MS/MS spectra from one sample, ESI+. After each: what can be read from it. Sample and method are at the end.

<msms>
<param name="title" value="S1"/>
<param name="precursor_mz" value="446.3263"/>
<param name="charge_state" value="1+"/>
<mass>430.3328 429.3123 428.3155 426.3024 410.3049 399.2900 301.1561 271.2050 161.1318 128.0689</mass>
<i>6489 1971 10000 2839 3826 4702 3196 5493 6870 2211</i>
<ann>"" "" "C27H42NO3+ (H2O lost)" "" "C27H40NO2+ (2 H2O lost)" "C26H39O3+ (CH5NO lost)" "" "C19H27O+" "C12H17+" ""</ann>
</msms>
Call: The ion is C27H44NO4+. RT = 185 s

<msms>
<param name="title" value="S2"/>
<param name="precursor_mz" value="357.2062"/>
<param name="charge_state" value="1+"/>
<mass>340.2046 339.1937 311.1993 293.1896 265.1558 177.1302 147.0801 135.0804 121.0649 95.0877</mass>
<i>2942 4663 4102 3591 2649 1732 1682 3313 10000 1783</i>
<ann>"" "" "C21H27O2+ (CH2O2 lost)" "C21H25O+ (CH2O2 + H2O lost)" "" "" "C10H11O+" "C9H11O+" "C8H9O+" ""</ann>
</msms>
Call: Likely formula C22H28O4 ([M+H]+, ion C22H29O4+). Likely class: Steroids and steroid derivatives. RT = 189 s.
Candidates for C22H28O4 [M+H]+, with the chance of each: CC(C(=O)O)C1CCC2C3CCC4=CC(=O)C=CC4(C)C3C(=O)CC12C 8% | CC1CC2C3CCC4=CC(=O)C=CC4(C)C3CCC2(C)C1C(=O)C(=O)O 5% | CC(C(=O)O)C1CCC2C3CCC4=CC(=O)C=CC4(C)C3CC(=O)C12C (in silico) 5% | CC1CC2C3CCC4=CC(=O)C=CC4(C)C34OC4CC2(C)C1C(=O)CO 4% | something else 78%

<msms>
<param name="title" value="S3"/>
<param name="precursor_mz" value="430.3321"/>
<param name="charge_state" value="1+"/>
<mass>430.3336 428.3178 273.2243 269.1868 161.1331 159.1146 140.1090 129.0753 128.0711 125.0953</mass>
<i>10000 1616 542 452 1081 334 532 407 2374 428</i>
<ann>"C27H44NO3+ (precursor)" "" "" "" "C12H17+" "" "" "" "C6H10NO2+" "C8H13O+"</ann>
</msms>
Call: The ion is C27H44NO3+. RT = 189 s

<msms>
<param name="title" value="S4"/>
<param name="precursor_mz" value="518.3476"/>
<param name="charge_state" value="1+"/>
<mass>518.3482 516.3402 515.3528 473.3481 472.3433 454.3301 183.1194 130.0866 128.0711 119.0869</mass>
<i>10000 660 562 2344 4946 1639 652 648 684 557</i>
<ann>"C30H48NO6+ (precursor)" "" "" "" "C29H46NO4+ (CH2O2 lost)" "C29H44NO3+ (CH2O2 + H2O lost)" "" "C6H12NO2+" "C6H10NO2+" ""</ann>
</msms>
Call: The ion is C30H48NO6+. RT = 192 s

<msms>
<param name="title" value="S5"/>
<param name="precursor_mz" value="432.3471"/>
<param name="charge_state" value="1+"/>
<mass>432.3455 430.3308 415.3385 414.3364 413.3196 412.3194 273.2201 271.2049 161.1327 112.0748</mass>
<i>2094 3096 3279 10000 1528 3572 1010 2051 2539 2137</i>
<ann>"C27H46NO3+ (precursor)" "" "" "C27H44NO2+ (H2O lost)" "" "" "" "C19H27O+" "C12H17+" "C6H10NO+"</ann>
</msms>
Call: Likely formula C27H45NO3 ([M+H]+, ion C27H46NO3+). RT = 203 s.
Candidates for C27H45NO3 [M+H]+, with the chance of each: CC1CNC2C(C)C3C(CC4C5CCC6CC(O)CCC6(C)C5CCC43C)OC2(O)C1 11% | CC1CNC2(CC1O)OC1CC3C4CCC5CC(O)CCC5(C)C4CCC3(C)C1C2C 6% | Peimine, CC1CCC2N(C1)CC1C3CC4C(CC(O)C5CC(O)CCC54C)C3CCC1C2(C)O 4% | something else 79%

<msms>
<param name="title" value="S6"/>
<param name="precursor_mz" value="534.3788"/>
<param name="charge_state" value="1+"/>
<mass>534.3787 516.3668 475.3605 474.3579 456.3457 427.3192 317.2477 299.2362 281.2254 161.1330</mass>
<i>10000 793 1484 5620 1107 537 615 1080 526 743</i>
<ann>"C31H52NO6+ (precursor)" "C31H50NO5+ (H2O lost)" "" "C29H48NO4+ (C2H4O2 lost)" "C29H46NO3+ (C2H6O3 lost)" "C28H43O3+" "C21H33O2+" "C21H31O+" "C21H29+" "C12H17+"</ann>
</msms>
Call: Best ion formula, uncertain: C31H52NO6+. RT = 204 s

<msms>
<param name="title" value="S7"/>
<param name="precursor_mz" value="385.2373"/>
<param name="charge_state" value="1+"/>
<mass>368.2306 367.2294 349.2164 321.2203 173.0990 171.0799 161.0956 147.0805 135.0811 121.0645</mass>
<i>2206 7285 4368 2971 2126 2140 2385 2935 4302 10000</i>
<ann>"" "" "C24H29O2+ (2 H2O lost)" "C23H29O+ (CH2O2 + H2O lost)" "" "C12H11O+" "C11H13O+" "C10H11O+" "C9H11O+" "C8H9O+"</ann>
</msms>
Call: Likely formula C24H32O4 ([M+H]+, ion C24H33O4+). RT = 207 s.
Candidates for C24H32O4 [M+H]+, with the chance of each: CC(CCC(=O)O)C1CCC2C3CCC4=CC(=O)C=CC4(C)C3CC(=O)C12C 29% | CC12C=CC(=O)C=C1CCC1C2CCC2(C)C1C1CCC1C2(O)CCC(=O)O 7% | something else 64%

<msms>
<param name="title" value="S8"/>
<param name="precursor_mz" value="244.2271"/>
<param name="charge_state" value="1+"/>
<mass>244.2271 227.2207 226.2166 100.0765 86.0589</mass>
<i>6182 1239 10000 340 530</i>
<ann>"C14H30NO2+ (precursor)" "" "C14H28NO+ (H2O lost)" "" ""</ann>
</msms>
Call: Likely formula C14H29NO2 ([M+H]+, ion C14H30NO2+). RT = 209 s

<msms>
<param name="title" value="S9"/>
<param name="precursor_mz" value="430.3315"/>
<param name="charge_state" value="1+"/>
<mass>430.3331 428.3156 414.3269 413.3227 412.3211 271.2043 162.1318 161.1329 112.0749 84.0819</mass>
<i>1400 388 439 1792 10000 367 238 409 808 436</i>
<ann>"C27H44NO3+ (precursor)" "" "" "" "C27H42NO2+ (H2O lost)" "" "" "C12H17+" "C6H10NO+" ""</ann>
</msms>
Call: Likely formula C27H43NO3 ([M+H]+, ion C27H44NO3+). RT = 210 s.
Candidates for C27H43NO3 [M+H]+, with the chance of each: CC1CNC2C(C)C3C(CC4C5CCC6CC(=O)CCC6(C)C5CCC43C)OC2(O)C1 (in silico) 10% | CC1CNC2C(C)C3CCC4C5CCC6CC(O)CCC6(C)C5CC4(C)C3OC23OC13 4% | CC1CNC2(OC3CC4C5CCC6CC(=O)CCC6(C)C5CCC4(C)C3C2C)C(O)C1 (in silico) 3% | something else 83%

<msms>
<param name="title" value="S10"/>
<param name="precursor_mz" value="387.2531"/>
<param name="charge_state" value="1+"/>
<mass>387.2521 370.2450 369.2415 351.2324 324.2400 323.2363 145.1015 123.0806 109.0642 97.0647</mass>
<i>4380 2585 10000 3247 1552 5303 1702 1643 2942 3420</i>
<ann>"C24H35O4+ (precursor)" "" "C24H33O3+ (H2O lost)" "C24H31O2+ (2 H2O lost)" "" "C23H31O+ (CH2O2 + H2O lost)" "C11H13+" "C8H11O+" "C7H9O+" "C6H9O+"</ann>
</msms>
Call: Likely formula C24H34O4 ([M+H]+, ion C24H35O4+). RT = 216 s.
Candidates for C24H34O4 [M+H]+, with the chance of each: 3,12-Dioxochol-4-en-24-oic Acid, CC(CCC(=O)O)C1CCC2C3CCC4=CC(=O)CCC4(C)C3CC(=O)C12C 40% | CC12CCC(=O)C=C1CCC1C2CCC2(C)C1C1CCC1C2(O)CCC(=O)O 3% | something else 57%

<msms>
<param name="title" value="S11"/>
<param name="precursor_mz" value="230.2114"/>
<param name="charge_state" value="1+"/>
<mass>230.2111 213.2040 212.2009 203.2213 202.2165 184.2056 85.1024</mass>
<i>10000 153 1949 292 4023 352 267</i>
<ann>"C13H28NO2+ (precursor)" "" "C13H26NO+ (H2O lost)" "" "C12H28NO+ (CO lost)" "C12H26N+ (CH2O2 lost)" ""</ann>
</msms>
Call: The ion is C13H28NO2+. RT = 236 s

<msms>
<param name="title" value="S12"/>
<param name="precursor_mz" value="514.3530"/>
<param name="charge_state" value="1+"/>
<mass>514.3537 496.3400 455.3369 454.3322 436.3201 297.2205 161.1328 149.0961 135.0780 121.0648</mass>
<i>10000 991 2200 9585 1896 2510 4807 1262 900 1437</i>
<ann>"C31H48NO5+ (precursor)" "" "" "C29H44NO3+ (C2H4O2 lost)" "C29H42NO2+ (C2H6O3 lost)" "C21H29O+" "C12H17+" "C10H13O+" "" "C8H9O+"</ann>
</msms>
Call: Likely formula C31H47NO5 ([M+H]+, ion C31H48NO5+). RT = 241 s.
Candidates for C31H47NO5 [M+H]+, with the chance of each: CC(=O)NCC(C)CCC(=O)C(C)C1C(=O)CC2C3CC=C4CC(OC(C)=O)CCC4(C)C3CCC21C 9% | CC(=O)OC1CCC2(C)C(CCC3C2CCC2(C)C3CC(OC(C)=O)C2C(C)C2=NCC(C)CC2=O)C1 5% | Diacetyl-23-keto-pseudodulciden B, CC(=O)OC1CCC2(C)C(CCC3C2CCC2(C)C3CC3OC4(C(=O)CC(C)CN4C(C)=O)C(C)C32)C1 5% | something else 81%

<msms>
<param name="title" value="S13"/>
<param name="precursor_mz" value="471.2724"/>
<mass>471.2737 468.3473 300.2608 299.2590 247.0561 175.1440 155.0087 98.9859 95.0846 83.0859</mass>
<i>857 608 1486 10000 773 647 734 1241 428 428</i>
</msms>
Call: Not annotated. RT = 243 s

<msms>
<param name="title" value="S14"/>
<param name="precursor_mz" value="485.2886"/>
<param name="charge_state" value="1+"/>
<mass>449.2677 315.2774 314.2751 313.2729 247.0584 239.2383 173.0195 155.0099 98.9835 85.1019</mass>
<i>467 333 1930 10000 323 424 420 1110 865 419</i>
<ann>"C22H42O7P+ (2 H2O lost)" "" "" "C19H37O3+" "C6H16O8P+" "" "" "C3H8O5P+" "" ""</ann>
</msms>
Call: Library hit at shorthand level: LPG 16:0 | C22H45O9P | [M+H]+. RT = 256 s

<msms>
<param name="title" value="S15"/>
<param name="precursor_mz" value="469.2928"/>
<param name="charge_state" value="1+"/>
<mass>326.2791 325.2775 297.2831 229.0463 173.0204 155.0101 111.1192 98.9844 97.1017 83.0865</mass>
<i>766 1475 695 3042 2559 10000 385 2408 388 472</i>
<ann>"" "" "" "C6H14O7P+" "C3H10O6P+" "C3H8O5P+" "" "H4O4P+" "" ""</ann>
</msms>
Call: [M+H]+ of LPG O-16:1, C22H45O8P. RT = 268 s

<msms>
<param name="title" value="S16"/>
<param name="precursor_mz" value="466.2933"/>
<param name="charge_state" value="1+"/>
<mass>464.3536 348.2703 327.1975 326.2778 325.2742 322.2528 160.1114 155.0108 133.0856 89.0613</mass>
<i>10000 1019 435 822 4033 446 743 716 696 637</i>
<ann>"" "" "" "" "C20H37O3+" "" "C11H14N+" "C3H8O5P+" "C6H13O3+" ""</ann>
</msms>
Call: [M+H]+ of LPE 17:1, C22H44NO7P (rule-based lipid annotation). The chain is known only by its carbons and double bonds. RT = 272 s

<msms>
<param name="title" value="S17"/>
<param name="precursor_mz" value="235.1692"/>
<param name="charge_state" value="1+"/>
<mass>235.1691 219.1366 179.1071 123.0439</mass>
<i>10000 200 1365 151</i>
<ann>"C15H23O2+ (precursor)" "" "C11H15O2+ from *c1cc(C=O)cc(C(C)(C)C)c1O" "C7H7O2+"</ann>
</msms>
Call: [M+H]+ of C15H22O2: 3,5-Ditert-butyl-4-hydroxybenzaldehyde, CC(C)(C)c1cc(C=O)cc(C(C)(C)C)c1O. RT = 283 s.
Candidates for C15H22O2 [M+H]+, with the chance of each: 3,5-Ditert-butyl-4-hydroxybenzaldehyde, CC(C)(C)c1cc(C=O)cc(C(C)(C)C)c1O 90% | 3,5-Di-tert-butylsalicylaldehyde, CC(C)(C)c1cc(C=O)c(O)c(C(C)(C)C)c1 5% | something else 5%

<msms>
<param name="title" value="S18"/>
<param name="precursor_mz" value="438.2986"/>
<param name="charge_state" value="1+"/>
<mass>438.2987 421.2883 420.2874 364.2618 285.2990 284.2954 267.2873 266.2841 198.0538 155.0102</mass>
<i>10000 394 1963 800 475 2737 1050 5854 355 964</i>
<ann>"C21H45NO6P+ (precursor)" "" "C21H43NO5P+ (H2O lost)" "C18H39NO4P+ (C3H6O2 lost)" "" "C18H38NO+" "" "C18H36N+" "" "C3H8O5P+"</ann>
</msms>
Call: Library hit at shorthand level: LPE O-16:1 | C21H44NO6P | [M+H]+. The chain is known only by its carbons and double bonds. RT = 292 s

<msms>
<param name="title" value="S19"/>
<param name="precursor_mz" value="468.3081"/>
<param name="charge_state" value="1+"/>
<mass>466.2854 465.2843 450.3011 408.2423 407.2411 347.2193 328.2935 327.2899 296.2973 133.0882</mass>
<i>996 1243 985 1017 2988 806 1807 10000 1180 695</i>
<ann>"" "" "" "" "" "" "" "C20H39O3+" "" ""</ann>
</msms>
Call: LPE 17:0, C22H46NO7P, [M+H]+; lysophosphatidylethanolamine by its class-specific fragments. Branching and the place of the chain on the backbone are not determined. RT = 296 s

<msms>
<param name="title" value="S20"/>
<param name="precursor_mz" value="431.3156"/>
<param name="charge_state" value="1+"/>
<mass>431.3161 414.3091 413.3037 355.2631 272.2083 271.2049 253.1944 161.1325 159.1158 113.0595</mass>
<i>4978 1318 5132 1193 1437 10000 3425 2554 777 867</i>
<ann>"" "" "C27H41O3+ (H2O lost)" "C24H35O2+ (C3H8O2 lost)" "" "C19H27O+" "C19H25+" "C12H17+" "" "C6H9O2+"</ann>
</msms>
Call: The ion is C27H43O4+. RT = 310 s

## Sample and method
Species: Homo sapiens
Acquired on: maXis
Material: feces (swab extract)
Extract: 90% ethanol
Study: AMG 500 09202016
Keywords: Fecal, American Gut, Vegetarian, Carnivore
